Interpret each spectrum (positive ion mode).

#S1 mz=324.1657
strong (>30%): 306.1553 [C13H24NO7+ (loss of H2O)] 130.0864 [C6H12NO2+ (loss of C7H14O6)] 292.1397 [C12H22NO7+ (loss of CH4O)]
medium (5-30%): 87.0443 [C4H7O2+] 288.1449 [C13H22NO6+ (loss of 2 H2O)] 274.1284 [C12H20NO6+ (loss of CH6O2)] 98.0603 [C5H8NO+] 116.0707 [C5H10NO2+] 85.0285 [C4H5O2+] 256.1176 [C12H18NO5+ (loss of CH8O3)] 131.0704 [C6H11O3+ (loss of C7H15NO5)] 139.0382 [C7H7O3+ (loss of C6H19NO5)] 88.0758 [C4H10NO+] 238.1074 [C12H16NO4+ (loss of CH10O4)] 113.0598 [C6H9O2+] 111.0442 [C6H7O2+] 99.0442 [C5H7O2+] 127.0393 [C6H7O3+ (loss of C7H19NO5)] 101.0599 [C5H9O2+] 95.0494 [C6H7O+] 148.0969 [C6H14NO3+ (loss of C7H12O5)] 146.0811 [C6H12NO3+ (loss of C7H14O5)] 112.0757 [C6H10NO+] 169.0497 [C8H9O4+ (loss of C5H17NO4)] 125.0597 [C7H9O2+ (loss of C6H17NO6)] 83.0494 [C5H7O+] 144.1022 [C7H14NO2+ (loss of C6H12O6)] 178.0859 [C10H12NO2+ (loss of C3H14O6)]
Call: Ion formula C13H26NO8+; adduct and structure open. Retention time: 58 s.

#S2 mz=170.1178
strong (>30%): 170.1176 [C9H16NO2+ (precursor)] 152.1071 [C9H14NO+ (loss of H2O)] 138.0914 [C8H12NO+ (loss of CH4O)]
medium (5-30%): 128.0706 [C6H10NO2+ (loss of C3H6)] 152.0708 110.0602 [C6H8NO+ (loss of C3H8O)] 124.1121 [C8H14N+ (loss of CH2O2)] 111.0441 [C6H7O2+ (loss of C3H9N)] 110.0965 [C7H12N+ (loss of C2H4O2)] 96.0808 [C6H10N+ (loss of C3H6O2)] 127.0332 83.0493 [C5H7O+ (loss of C4H9NO)] 84.0445 [C4H6NO+ (loss of C5H10O)] 82.0653 [C5H8N+ (loss of C4H8O2)] 124.0759 [C7H10NO+ (loss of C2H6O)]
weak (<5%): 87.0442 [C4H7O2+ (loss of C5H9N)] 136.0388 129.0659 129.0204 118.0280 111.0201 120.0255 84.0809 83.0856 98.0601 86.0603 152.0349 146.9823
Call: Ion C9H16NO2+, likely [M+H]+ of C9H15NO2; structure open. Retention time: 63 s.

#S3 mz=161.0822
strong (>30%): 161.0824 [C8H9N4+ (precursor)] 120.0557 [C6H6N3+ (loss of C2H3N)] 93.0448 [C5H5N2+ (loss of C3H4N2)]
medium (5-30%): 121.0635 [C6H7N3+•] 96.0444 119.0605 [C7H7N2+ (loss of CH2N2)] 134.0713 [C7H8N3+ (loss of HCN)] 95.0604 [C5H7N2+ (loss of C3H2N2)] 79.0293 [C4H3N2+ (loss of C4H6N2)] 111.0554 92.0495 [C6H6N+ (loss of C2H3N3)] 108.0557 [C5H6N3+ (loss of C3H3N)] 107.0605 [C6H7N2+ (loss of C2H2N2)]
weak (<5%): 136.0507 94.0526 110.0601 105.0447 94.0402 78.0341 80.0496 144.0560 81.0451 138.0665 137.0582 121.0400 79.0418 146.0590 112.0507
Call: Ion formula C8H9N4+; adduct and structure open. Retention time: 24 s.

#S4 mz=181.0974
strong (>30%): 181.0971 [C9H13N2O2+ (precursor)]
medium (5-30%): 163.0867 [C9H11N2O+ (loss of H2O)] 139.0864 [C7H11N2O+ (loss of C2H2O)] 140.0709 [C7H10NO2+ (loss of C2H3N)]
weak (<5%): 164.0706 [C9H10NO2+ (loss of NH3)] 135.0803 121.1013 93.0699 [C7H9+ (loss of C2H4N2O2)] 153.0653 [C7H9N2O2+ (loss of C2H4)] 121.0646 [C8H9O+ (loss of CH4N2O)] 107.0858 [C8H11+ (loss of CH2N2O2)] 163.1117 163.0502 111.9686 136.0753 [C8H10NO+ (loss of CH3NO)] 135.1169 139.0756 [C8H11O2+ (loss of CH2N2)] 95.0491 [C6H7O+ (loss of C3H6N2O)] 81.0700 [C6H9+ (loss of C3H4N2O2)] 91.0542 [C7H7+ (loss of C2H6N2O2)] 129.9789 98.9754 79.0545 [C6H7+ (loss of C3H6N2O2)] 123.0803 [C8H11O+ (loss of CH2N2O)] 95.0855 [C7H11+ (loss of C2H2N2O2)] 111.0804 [C7H11O+ (loss of C2H2N2O)] 116.9857 135.0448 [C8H7O2+ (loss of CH6N2)]
Call: Ion formula C9H13N2O2+; adduct and structure open. Retention time: 63 s.

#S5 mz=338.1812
strong (>30%): 320.1706 [C14H26NO7+ (loss of H2O)] 160.0970 [C7H14NO3+ (loss of C7H14O5)] 144.1021 [C7H14NO2+ (loss of C7H14O6)] 88.0760 [C4H10NO+] 306.1545 [C13H24NO7+ (loss of CH4O)] 178.1076 [C7H16NO4+ (loss of C7H12O4)] 85.0286 [C4H5O2+] 288.1439 [C13H22NO6+ (loss of CH6O2)] 130.0863 [C6H12NO2+] 112.0758 [C6H10NO+]
medium (5-30%): 98.0600 [C5H8NO+] 87.0444 [C4H7O2+] 321.1100 131.0700 [C6H11O3+] 183.0653 [C9H11O4+ (loss of C5H17NO4)] 84.0445 [C4H6NO+] 252.1234 [C13H18NO4+ (loss of CH10O4)] 126.0550 [C6H8NO2+] 302.1596 [C14H24NO6+ (loss of 2 H2O)] 99.0440 [C5H7O2+] 97.0285 [C5H5O2+] 101.0596 [C5H9O2+] 84.0809 [C5H10N+] 320.0747 320.1197 113.0597 [C6H9O2+] 270.1333 [C13H20NO5+ (loss of CH8O3)] 86.0604 [C4H8NO+]
Call: Ion formula C14H28NO8+; adduct and structure open. Likely class: Organooxygen compounds. Retention time: 66 s.

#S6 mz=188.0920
strong (>30%): 84.0445 [C4H6NO+ (loss of C4H8O3)] 126.0550 [C6H8NO2+ (loss of C2H6O2)] 128.0707 [C6H10NO2+ (loss of C2H4O2)] 111.0441 [C6H7O2+ (loss of C2H7NO2)] 188.0917 [C8H14NO4+ (precursor)]
medium (5-30%): 170.0815 [C8H12NO3+ (loss of H2O)] 85.0285 [C4H5O2+ (loss of C4H9NO2)] 110.0601 [C6H8NO+ (loss of C2H6O3)] 83.0493 [C5H7O+ (loss of C3H7NO3)] 129.0546 [C6H9O3+ (loss of C2H5NO)] 146.0812 [C6H12NO3+ (loss of C2H2O)] 86.0603 [C4H8NO+ (loss of C4H6O3)] 82.0653 [C5H8N+ (loss of C3H6O4)] 152.0704 [C8H10NO2+ (loss of 2 H2O)] 98.0601 [C5H8NO+ (loss of C3H6O3)] 114.0552 [C5H8NO2+ (loss of C3H6O2)] 100.0757 [C5H10NO+ (loss of C3H4O3)]
weak (<5%): 124.0760 [C7H10NO+ (loss of CH2O2 + H2O)] 170.1184 87.0442 96.0444 142.0866 111.0806 142.1225 97.0285 99.0442 156.0656 153.0913
Call: Ion formula C8H14NO4+; adduct and structure open. Retention time: 59 s.

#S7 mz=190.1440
strong (>30%): 132.1020 [C6H14NO2+ (loss of C3H6O)] 88.0758 [C4H10NO+ (loss of C5H10O2)]
medium (5-30%): 190.1438 [C9H20NO3+ (precursor)] 158.1178 [C8H16NO2+ (loss of CH4O)]
weak (<5%): 114.0915 84.0809 100.0758 112.0759 141.9696
Call: Ion formula C9H20NO3+; adduct and structure open. Likely class: Organooxygen compounds. Retention time: 54 s.

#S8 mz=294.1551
strong (>30%): 276.1445 [C12H22NO6+ (loss of H2O)] 262.1287 [C11H20NO6+ (loss of CH4O)] 294.1550 [C12H24NO7+ (precursor)] 138.0552 [C7H8NO2+ (loss of C5H16O5)]
medium (5-30%): 244.1182 [C11H18NO5+ (loss of CH6O2)] 226.1076 [C11H16NO4+ (loss of CH8O3)] 258.1340 [C12H20NO5+ (loss of 2 H2O)] 124.0759 [C7H10NO+ (loss of C5H14O6)] 127.0394 [C6H7O3+ (loss of C6H17NO4)] 85.0287 [C4H5O2+] 148.0755 [C9H10NO+ (loss of C3H14O6)] 184.0968 [C9H14NO3+ (loss of C3H10O4)] 88.0759 [C4H10NO+] 160.0969 [C7H14NO3+ (loss of C5H10O4)] 83.0493 [C5H7O+] 126.0552 [C6H8NO2+ (loss of C6H16O5)] 116.0708 [C5H10NO2+ (loss of C7H14O5)] 168.0658 166.0870 [C9H12NO2+ (loss of C3H12O5)] 156.1029 [C8H14NO2+ (loss of C4H10O5)] 97.0286 [C5H5O2+ (loss of C7H19NO5)] 95.0492 [C6H7O+ (loss of C6H17NO6)] 82.0652 [C5H8N+] 84.0445 [C4H6NO+] 230.1027 [C10H16NO5+ (loss of C2H8O2)] 125.0598 [C7H9O2+ (loss of C5H15NO5)] 208.0977 [C11H14NO3+ (loss of CH10O4)] 86.0602 [C4H8NO+]
Call: Ion C12H24NO7+, likely [M+H]+ of C12H23NO7; structure open. Retention time: 55 s.

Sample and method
Source given for the study: environmental samples
Mass spectrometer: Q Exactive
Preparation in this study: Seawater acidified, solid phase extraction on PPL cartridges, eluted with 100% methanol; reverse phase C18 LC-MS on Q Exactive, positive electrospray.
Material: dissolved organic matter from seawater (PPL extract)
Extract: solid phase extraction (PPL), methanol
Method: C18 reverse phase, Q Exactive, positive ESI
Data set: Lab ETNP 2017 and 2018
Repository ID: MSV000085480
